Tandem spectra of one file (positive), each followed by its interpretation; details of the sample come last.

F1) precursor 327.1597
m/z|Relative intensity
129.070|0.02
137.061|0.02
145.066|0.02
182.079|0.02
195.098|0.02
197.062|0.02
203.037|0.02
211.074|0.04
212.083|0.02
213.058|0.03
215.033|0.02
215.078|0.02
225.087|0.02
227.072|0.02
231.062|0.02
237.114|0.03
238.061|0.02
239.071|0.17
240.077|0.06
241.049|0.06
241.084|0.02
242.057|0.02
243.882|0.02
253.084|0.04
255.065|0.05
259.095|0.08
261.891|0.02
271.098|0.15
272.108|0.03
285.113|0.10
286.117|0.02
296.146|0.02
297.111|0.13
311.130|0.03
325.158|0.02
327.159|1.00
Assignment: C20H23O4+; most likely C20H22O4 as [M+H]+. No structure assigned. Confidence 0.94. Elutes at 736 s.
Peaks: 327.159 = C20H23O4+ (precursor); 297.111 = C18H17O4+ (C2H6 lost); 285.113 = C17H17O4+ (C3H6 lost); 259.095 = C15H15O4+ (C5H8 lost); 255.065 = C15H11O4+ (C5H12 lost); 242.057 = C14H10O4+•; 241.049 = C14H9O4+ (C6H14 lost); 239.071 = C15H11O3+ (C5H12O lost); 215.033 = C12H7O4+; 212.083 = C14H12O2+•; 211.074 = C14H11O2+; 129.070 = C10H9+
Ranked candidates for C20H22O4 [M+H]+: Dentatin, C=CC(C)(C)c1c2c(c(OC)c3ccc(=O)oc13)C=CC(C)(C)O2: 0.29; C=CC(C)(C)c1c(OC)c2c(c3ccc(=O)oc13)OC(C)(C)C=C2: 0.17; not listed: 0.54

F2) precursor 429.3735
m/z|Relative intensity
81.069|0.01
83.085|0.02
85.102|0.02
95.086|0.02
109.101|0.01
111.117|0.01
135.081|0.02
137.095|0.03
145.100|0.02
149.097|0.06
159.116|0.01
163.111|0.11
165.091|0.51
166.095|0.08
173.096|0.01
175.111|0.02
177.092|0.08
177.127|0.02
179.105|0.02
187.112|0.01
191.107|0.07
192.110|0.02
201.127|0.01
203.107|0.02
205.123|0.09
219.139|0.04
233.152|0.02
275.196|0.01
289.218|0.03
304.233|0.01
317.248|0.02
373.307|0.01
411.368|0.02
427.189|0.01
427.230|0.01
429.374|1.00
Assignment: Composition C29H49O2+; not identified further. Confidence 0.98. Elutes at 744 s.
Peaks: 429.374 = C29H49O2+ (precursor); 219.139 = C14H19O2+; 205.123 = C13H17O2+; 191.107 = C12H15O2+; 177.092 = C11H13O2+; 165.091 = C10H13O2+; 163.111 = C11H15O+; 149.097 = C10H13O+; 137.095 = C9H13O+; 85.102 = C6H13+
Ranked candidates for C29H48O2 [M+H]+: Cc1c(C)c2c(c(C)c1O)CCC(C)(C=CCC(C)CCCC(C)CCCC(C)C)O2: 0.26; not listed: 0.74

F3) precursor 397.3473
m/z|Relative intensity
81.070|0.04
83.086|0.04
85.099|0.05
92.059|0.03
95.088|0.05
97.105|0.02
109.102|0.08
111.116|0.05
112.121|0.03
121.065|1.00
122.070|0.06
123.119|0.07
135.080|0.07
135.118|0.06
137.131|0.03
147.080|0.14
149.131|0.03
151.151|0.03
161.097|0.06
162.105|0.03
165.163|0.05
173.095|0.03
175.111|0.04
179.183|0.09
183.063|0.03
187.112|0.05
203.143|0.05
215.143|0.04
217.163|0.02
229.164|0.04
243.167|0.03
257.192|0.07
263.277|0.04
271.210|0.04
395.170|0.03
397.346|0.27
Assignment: Composition C28H45O+; not identified further. Confidence 0.99. Elutes at 749 s.
Peaks: 397.346 = C28H45O+ (precursor); 215.143 = C15H19O+; 203.143 = C14H19O+; 187.112 = C13H15O+; 175.111 = C12H15O+; 165.163 = C12H21+; 161.097 = C11H13O+; 147.080 = C10H11O+; 135.118 = C10H15+; 135.080 = C9H11O+; 121.065 = C8H9O+; 83.086 = C6H11+
Ranked candidates for C28H44O [M+H]+: CCC(CCC(C)C1CCC2C1CCC1C2CCC2=CC(=O)C=CC21C)C(C)C: 0.09; CC(C)C(C)CCC(C)C1CCC2C3CCC4=CC(=O)C=CC4(C)C3CCC12C (in silico): 0.09; not listed: 0.82

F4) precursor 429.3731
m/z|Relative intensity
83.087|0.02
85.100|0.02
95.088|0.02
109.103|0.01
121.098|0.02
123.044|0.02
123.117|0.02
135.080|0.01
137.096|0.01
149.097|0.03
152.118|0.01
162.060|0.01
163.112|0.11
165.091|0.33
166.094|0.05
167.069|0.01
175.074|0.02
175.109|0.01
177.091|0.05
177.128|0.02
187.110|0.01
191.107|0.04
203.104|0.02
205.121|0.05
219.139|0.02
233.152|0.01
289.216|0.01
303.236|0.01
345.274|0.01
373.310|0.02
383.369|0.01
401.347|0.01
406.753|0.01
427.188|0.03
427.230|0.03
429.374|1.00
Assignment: Composition C29H49O2+; not identified further. Likely class: Prenol lipids. Confidence 0.98. Elutes at 755 s.
Peaks: 429.374 = C29H49O2+ (precursor); 373.310 = C25H41O2+ (C4H8 lost); 191.107 = C12H15O2+; 177.128 = C12H17O+; 177.091 = C11H13O2+; 175.074 = C11H11O2+; 165.091 = C10H13O2+; 163.112 = C11H15O+; 137.096 = C9H13O+; 123.117 = C9H15+; 123.044 = C7H7O2+; 85.100 = C6H13+
Ranked candidates for C29H48O2 [M+H]+: Cc1c(C)c2c(c(C)c1O)CCC(C)(C=CCC(C)CCCC(C)CCCC(C)C)O2: 0.26; not listed: 0.74

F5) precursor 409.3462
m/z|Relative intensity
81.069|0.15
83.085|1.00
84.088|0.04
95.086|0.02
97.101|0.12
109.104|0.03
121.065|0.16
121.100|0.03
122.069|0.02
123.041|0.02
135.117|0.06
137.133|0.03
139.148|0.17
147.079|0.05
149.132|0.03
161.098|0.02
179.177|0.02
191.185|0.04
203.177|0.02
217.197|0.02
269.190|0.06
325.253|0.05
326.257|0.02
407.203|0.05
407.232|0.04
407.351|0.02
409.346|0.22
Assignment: C29H45O+; most likely C29H44O as [M+H]+. No structure assigned. Likely class: Steroids and steroid derivatives. Confidence 0.92. Elutes at 757 s.
Peaks: 409.346 = C29H45O+ (precursor); 325.253 = C23H33O+ (C6H12 lost); 269.190 = C19H25O+; 139.148 = C10H19+; 135.117 = C10H15+; 121.065 = C8H9O+; 97.101 = C7H13+; 83.085 = C6H11+; 81.069 = C6H9+
Ranked candidates for C29H44O [M+H]+: CCC(C=CC(C)C1CCC2C3CCC4=CC(=O)C=CC4(C)C3CCC12C)C(C)C: 0.53; CCC(C=CC(C)C1CCC2C3CCC4=CC=CC(=O)C4(C)C3CCC12C)C(C)C: 0.07; CCC(C=CC(C)C1CCC2C3CC(=O)C4=CC=CCC4(C)C3CCC12C)C(C)C: 0.04; not listed: 0.36

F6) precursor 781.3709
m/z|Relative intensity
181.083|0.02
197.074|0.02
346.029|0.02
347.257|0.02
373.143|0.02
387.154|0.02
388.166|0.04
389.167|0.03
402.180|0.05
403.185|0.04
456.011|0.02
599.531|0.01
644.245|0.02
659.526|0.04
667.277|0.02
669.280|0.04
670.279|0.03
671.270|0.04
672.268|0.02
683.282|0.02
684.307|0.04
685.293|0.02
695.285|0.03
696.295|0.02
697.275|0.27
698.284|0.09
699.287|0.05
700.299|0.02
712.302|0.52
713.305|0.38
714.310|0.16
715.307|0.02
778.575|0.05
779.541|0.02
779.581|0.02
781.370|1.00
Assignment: C48H54NaO8+; most likely C48H54O8 as [M+Na]+. No structure assigned. Confidence 0.92. Elutes at 758 s.
Peaks: 781.370 = C48H54NaO8+ (precursor); 713.305 = C43H46NaO8+ (C5H8 lost); 712.302 = C43H45NaO8+•; 698.284 = C42H43NaO8+•; 697.275 = C42H42NaO8+ (C6H12 lost); 669.280 = C41H42NaO7+
Ranked candidates for C48H54O8 [M+Na]+: Marshdimerin, C=CC(C)(C)Oc1c2c(c(Oc3c4c(c(C(C)(C)C=C)c5oc(=O)c(C(C)(C)C=C)cc35)OC(C)(C)C=C4)c3oc(=O)c(C(C)(C)C=C)cc13)OC(C)(C)C=C2: 0.23; C=CC(C)(C)c1cc2c3c4c(c(C(C)(C)C=C)c2oc1=O)OC(C)(C)C1Oc2c5c(c(C(C)(C)C=C)c6oc(=O)c(C(C)(C)C=C)cc26)OC(C)(C)C(O3)C5C41: 0.03; not listed: 0.74

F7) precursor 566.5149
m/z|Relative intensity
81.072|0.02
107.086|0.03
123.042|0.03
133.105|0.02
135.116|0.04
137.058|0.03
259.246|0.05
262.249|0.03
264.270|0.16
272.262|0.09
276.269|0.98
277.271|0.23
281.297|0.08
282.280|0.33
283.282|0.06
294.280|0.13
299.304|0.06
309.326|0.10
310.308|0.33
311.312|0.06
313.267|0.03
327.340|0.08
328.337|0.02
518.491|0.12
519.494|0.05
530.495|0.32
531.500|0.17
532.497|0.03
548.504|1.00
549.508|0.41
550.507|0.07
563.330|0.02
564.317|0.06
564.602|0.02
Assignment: C35H68NO4+; most likely C35H67NO4 as [M+H]+. No structure assigned. Confidence 0.99. Elutes at 763 s.
Peaks: 548.504 = C35H66NO3+ (H2O lost); 531.500 = C35H65NO2+•; 530.495 = C35H64NO2+ (2 H2O lost); 518.491 = C34H64NO2+ (CH4O2 lost); 294.280 = C19H36NO+; 282.280 = C18H36NO+; 276.269 = C19H34N+; 264.270 = C18H34N+

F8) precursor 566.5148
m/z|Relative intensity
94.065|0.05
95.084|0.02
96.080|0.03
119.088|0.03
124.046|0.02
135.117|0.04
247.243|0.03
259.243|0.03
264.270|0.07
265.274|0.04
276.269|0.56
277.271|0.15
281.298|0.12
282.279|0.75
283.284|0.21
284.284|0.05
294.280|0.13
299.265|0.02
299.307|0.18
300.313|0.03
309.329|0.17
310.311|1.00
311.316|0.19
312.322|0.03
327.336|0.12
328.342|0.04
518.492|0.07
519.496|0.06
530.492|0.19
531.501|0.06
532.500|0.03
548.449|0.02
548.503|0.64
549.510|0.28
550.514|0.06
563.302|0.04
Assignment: C35H68NO4+; most likely C35H67NO4 as [M+H]+. No structure assigned. Confidence 0.99. Elutes at 765 s.
Peaks: 548.503 = C35H66NO3+ (H2O lost); 530.492 = C35H64NO2+ (2 H2O lost); 518.492 = C34H64NO2+ (CH4O2 lost); 310.311 = C20H40NO+; 294.280 = C19H36NO+; 282.279 = C18H36NO+; 276.269 = C19H34N+; 94.065 = C6H8N+

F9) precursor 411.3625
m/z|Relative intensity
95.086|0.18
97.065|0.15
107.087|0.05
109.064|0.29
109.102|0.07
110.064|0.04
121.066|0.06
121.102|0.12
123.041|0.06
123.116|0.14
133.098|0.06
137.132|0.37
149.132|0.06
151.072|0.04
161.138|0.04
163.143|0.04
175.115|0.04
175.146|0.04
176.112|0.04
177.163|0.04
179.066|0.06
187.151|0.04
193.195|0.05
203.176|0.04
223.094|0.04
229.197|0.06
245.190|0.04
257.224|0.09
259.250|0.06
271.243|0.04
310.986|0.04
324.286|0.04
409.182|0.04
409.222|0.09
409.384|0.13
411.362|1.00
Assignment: Composition C29H47O+; not identified further. Confidence 0.96. Elutes at 767 s.
Peaks: 411.362 = C29H47O+ (precursor); 271.243 = C20H31+; 245.190 = C17H25O+; 193.195 = C14H25+; 177.163 = C13H21+; 149.132 = C11H17+; 137.132 = C10H17+; 123.116 = C9H15+; 109.064 = C7H9O+; 97.065 = C6H9O+; 95.086 = C7H11+

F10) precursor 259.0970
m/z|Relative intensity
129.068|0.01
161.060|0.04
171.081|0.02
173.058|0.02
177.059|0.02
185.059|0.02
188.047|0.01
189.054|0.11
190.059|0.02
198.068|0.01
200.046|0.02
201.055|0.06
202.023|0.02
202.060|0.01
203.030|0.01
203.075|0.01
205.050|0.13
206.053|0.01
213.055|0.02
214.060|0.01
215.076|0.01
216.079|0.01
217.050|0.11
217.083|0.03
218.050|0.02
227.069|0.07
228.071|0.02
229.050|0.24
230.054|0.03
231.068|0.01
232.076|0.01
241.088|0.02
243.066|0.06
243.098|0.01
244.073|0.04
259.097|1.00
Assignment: C15H15O4+; most likely C15H14O4 as [M+H]+. No structure assigned. Confidence 0.89. Elutes at 780 s.
Peaks: 259.097 = C15H15O4+ (precursor); 244.073 = C14H12O4+•; 243.066 = C14H11O4+ (CH4 lost); 229.050 = C13H9O4+ (C2H6 lost); 217.050 = C12H9O4+ (C3H6 lost); 213.055 = C13H9O3+ (C2H6O lost); 205.050 = C11H9O4+ (C4H6 lost); 201.055 = C12H9O3+ (C3H6O lost); 189.054 = C11H9O3+ (C4H6O lost); 185.059 = C12H9O2+ (C3H6O2 lost); 171.081 = C12H11O+ (C3H4O3 lost); 161.060 = C10H9O2+ (C5H6O2 lost)
Ranked candidates for C15H14O4 [M+H]+: Xanthoxyletin, COc1c2c(cc3oc(=O)ccc13)OC(C)(C)C=C2: 0.24; 5-Methoxyseselin, COc1cc2c(c3oc(=O)ccc13)C=CC(C)(C)O2: 0.07; not listed: 0.69

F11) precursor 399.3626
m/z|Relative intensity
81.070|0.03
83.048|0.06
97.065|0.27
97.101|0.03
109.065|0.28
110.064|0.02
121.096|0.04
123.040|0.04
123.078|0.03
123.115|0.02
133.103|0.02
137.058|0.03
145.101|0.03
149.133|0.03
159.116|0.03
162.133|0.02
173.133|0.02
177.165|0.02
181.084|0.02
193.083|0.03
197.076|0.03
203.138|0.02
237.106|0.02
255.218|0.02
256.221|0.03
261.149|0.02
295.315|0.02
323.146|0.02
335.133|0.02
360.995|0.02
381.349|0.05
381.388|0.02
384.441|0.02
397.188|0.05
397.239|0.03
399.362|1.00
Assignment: Composition C28H47O+; not identified further. Likely class: Steroids and steroid derivatives. Confidence 1.00. Elutes at 780 s.
Peaks: 399.362 = C28H47O+ (precursor); 173.133 = C13H17+; 159.116 = C12H15+; 149.133 = C11H17+; 145.101 = C11H13+; 109.065 = C7H9O+; 97.101 = C7H13+; 97.065 = C6H9O+; 83.048 = C5H7O+; 81.070 = C6H9+
Ranked candidates for C28H46O [M+H]+: CCC(C)CCCC(C)C1CCC2C3CCC4=CC(=O)CCC4(C)C3CCC12C: 0.19; campest-4-en-3-one, CC(C)C(C)CCC(C)C1CCC2C3CCC4=CC(=O)CCC4(C)C3CCC12C: 0.10; CC(C)CCCC(C)C1CCC2C3C(C)CC4=CC(=O)CCC4(C)C3CCC12C: 0.05; CCC(CCCC(C)C)C1CCC2C3CCC4=CC(=O)CCC4(C)C3CCC12C: 0.04; CCC(CCCC1CCC2C3CCC4=CC(=O)CCC4(C)C3CCC12C)C(C)C: 0.03; not listed: 0.59

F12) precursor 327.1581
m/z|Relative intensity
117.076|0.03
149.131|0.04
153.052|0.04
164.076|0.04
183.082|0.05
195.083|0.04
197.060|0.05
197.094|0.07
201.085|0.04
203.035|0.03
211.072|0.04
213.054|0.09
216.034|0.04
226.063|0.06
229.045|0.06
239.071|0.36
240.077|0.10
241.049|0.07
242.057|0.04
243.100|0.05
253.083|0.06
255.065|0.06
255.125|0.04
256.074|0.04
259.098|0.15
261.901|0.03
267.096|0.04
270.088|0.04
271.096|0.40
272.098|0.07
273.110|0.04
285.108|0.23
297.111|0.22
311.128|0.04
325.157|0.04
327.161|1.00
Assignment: C20H23O4+; most likely C20H22O4 as [M+H]+. No structure assigned. Confidence 0.93. Elutes at 802 s.
Peaks: 311.128 = C19H19O4+ (CH4 lost); 297.111 = C18H17O4+ (C2H6 lost); 271.096 = C16H15O4+ (C4H8 lost); 270.088 = C16H14O4+•; 256.074 = C15H12O4+•; 255.065 = C15H11O4+ (C5H12 lost); 243.100 = C15H15O3+ (C5H8O lost); 242.057 = C14H10O4+•; 241.049 = C14H9O4+ (C6H14 lost); 239.071 = C15H11O3+ (C5H12O lost); 226.063 = C14H10O3+•; 213.054 = C13H9O3+; 203.035 = C11H7O4+; 197.060 = C13H9O2+
Ranked candidates for C20H22O4 [M+H]+: Dentatin, C=CC(C)(C)c1c2c(c(OC)c3ccc(=O)oc13)C=CC(C)(C)O2: 0.29; C=CC(C)(C)c1c(OC)c2c(c3ccc(=O)oc13)OC(C)(C)C=C2: 0.17; not listed: 0.54

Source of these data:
Sample origin: Citrus sinensis
Mass spectrometer: maXis 4G
Preparation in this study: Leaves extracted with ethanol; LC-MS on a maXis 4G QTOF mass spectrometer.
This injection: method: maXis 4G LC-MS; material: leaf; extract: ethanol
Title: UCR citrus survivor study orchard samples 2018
